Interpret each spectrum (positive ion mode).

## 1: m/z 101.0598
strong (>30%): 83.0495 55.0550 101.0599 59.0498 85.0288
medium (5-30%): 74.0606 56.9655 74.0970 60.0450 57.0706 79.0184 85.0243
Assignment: Composition C5H9O2+; not identified further. Confidence 1.00. It comes off at 445 s.
Peaks:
- 55.0550 C4H7+ loss of CH2O2
- 57.0706 C4H9+ loss of CO2
- 59.0498 C3H7O+ loss of C2H2O
- 83.0495 C5H7O+ loss of H2O
- 85.0288 C4H5O2+ loss of CH4
- 101.0599 precursor

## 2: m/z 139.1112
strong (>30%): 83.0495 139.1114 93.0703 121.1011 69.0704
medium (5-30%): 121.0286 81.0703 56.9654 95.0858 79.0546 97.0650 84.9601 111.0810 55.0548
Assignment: Composition C9H15O+; not identified further. Confidence 1.00. It comes off at 445 s.
Peaks:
- 55.0548 C4H7+ loss of C5H8O
- 69.0704 C5H9+ loss of C4H6O
- 79.0546 C6H7+ loss of C3H8O
- 81.0703 C6H9+ loss of C3H6O
- 83.0495 C5H7O+ loss of C4H8
- 93.0703 C7H9+ loss of C2H6O
- 95.0858 C7H11+ loss of C2H4O
- 97.0650 C6H9O+ loss of C3H6
- 111.0810 C7H11O+ loss of C2H4
- 121.1011 C9H13+ loss of H2O
- 139.1114 precursor

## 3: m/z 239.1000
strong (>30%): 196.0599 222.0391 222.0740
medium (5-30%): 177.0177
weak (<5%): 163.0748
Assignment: Unassigned. It comes off at 446 s.

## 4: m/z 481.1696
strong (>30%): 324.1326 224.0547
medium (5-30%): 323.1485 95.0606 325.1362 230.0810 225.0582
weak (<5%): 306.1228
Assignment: No confident match or formula. It comes off at 447 s.

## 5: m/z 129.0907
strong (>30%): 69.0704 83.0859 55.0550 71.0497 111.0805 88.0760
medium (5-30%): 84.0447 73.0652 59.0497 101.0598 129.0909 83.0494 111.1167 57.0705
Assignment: Ion C7H13O2+, likely [M+H]+ of C7H12O2; structure open. Confidence 0.92. It comes off at 453 s.
Peaks:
- 55.0550 C4H7+ loss of C3H6O2
- 57.0705 C4H9+ loss of C3H4O2
- 59.0497 C3H7O+ loss of C4H6O
- 69.0704 C5H9+ loss of C2H4O2
- 71.0497 C4H7O+ loss of C3H6O
- 73.0652 C4H9O+ loss of C3H4O
- 83.0494 C5H7O+ loss of C2H6O
- 83.0859 C6H11+ loss of CH2O2
- 101.0598 C5H9O2+ loss of C2H4
- 111.0805 C7H11O+ loss of H2O
- 129.0909 precursor

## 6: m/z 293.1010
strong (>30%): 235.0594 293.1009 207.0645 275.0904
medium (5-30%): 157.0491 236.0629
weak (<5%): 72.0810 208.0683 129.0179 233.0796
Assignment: Ion C15H17O6+, likely [M+H]+ of C15H16O6; structure open. Confidence 0.95. It comes off at 453 s.
Structure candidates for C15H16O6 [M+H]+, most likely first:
- LL-Z1640-6, COc1cc(O)c2c(=O)oc(CC(O)CC(C)=O)cc2c1, p=0.12
- Lunatinin C/D, CC(=O)CC(O)Cc1cc2cc(O)c(C)c(O)c2c(=O)o1, p=0.06
- something else, p=0.82
Peaks:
- 129.0179 C5H5O4+ loss of C10H12O2
- 157.0491 C7H9O4+ loss of C8H8O2
- 207.0645 C11H11O4+ loss of C4H6O2
- 233.0796 C13H13O4+ loss of C2H4O2
- 235.0594 C12H11O5+ loss of C3H6O
- 275.0904 C15H15O5+ loss of H2O
- 293.1009 precursor

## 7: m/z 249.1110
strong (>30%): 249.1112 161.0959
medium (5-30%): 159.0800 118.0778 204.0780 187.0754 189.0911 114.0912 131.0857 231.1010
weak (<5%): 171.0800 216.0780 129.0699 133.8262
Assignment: Composition C14H17O4+; not identified further. Confidence 1.00. It comes off at 454 s.
Peaks:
- 118.0778 C9H10+•
- 129.0699 C10H9+ loss of C4H8O4
- 131.0857 C10H11+ loss of C4H6O4
- 159.0800 C11H11O+ loss of C3H6O3
- 161.0959 C11H13O+ loss of C3H4O3
- 171.0800 C12H11O+ loss of C2H6O3
- 187.0754 C12H11O2+ loss of C2H6O2
- 189.0911 C12H13O2+ loss of C2H4O2
- 204.0780 C12H12O3+•
- 231.1010 C14H15O3+ loss of H2O
- 249.1112 precursor

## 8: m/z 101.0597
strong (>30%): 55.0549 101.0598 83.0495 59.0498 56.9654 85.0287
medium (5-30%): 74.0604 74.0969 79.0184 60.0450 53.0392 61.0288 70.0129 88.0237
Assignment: Ion C5H9O2+, likely [M+H]+ of C5H8O2; structure open. Confidence 0.99. It comes off at 455 s.
Structure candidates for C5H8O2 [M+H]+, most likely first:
- Acetylacetone, CC(=O)CC(C)=O, p=0.19
- 4-Oxopentanal, CC(=O)CCC=O, p=0.10
- Glutaraldehyde, O=CCCCC=O, p=0.09
- something else, p=0.62
Peaks:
- 53.0392 C4H5+ loss of CH4O2
- 55.0549 C4H7+ loss of CH2O2
- 59.0498 C3H7O+ loss of C2H2O
- 61.0288 C2H5O2+ loss of C3H4
- 83.0495 C5H7O+ loss of H2O
- 85.0287 C4H5O2+ loss of CH4
- 101.0598 precursor

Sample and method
Listed for the study as a whole: Bacteria, Fungi
Acquired on: Q Exactive Plus
Study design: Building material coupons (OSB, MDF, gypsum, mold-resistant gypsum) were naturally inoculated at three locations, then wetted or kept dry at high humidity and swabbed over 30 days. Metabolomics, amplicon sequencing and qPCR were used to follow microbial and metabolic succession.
Material: building material coupon swab
Setting: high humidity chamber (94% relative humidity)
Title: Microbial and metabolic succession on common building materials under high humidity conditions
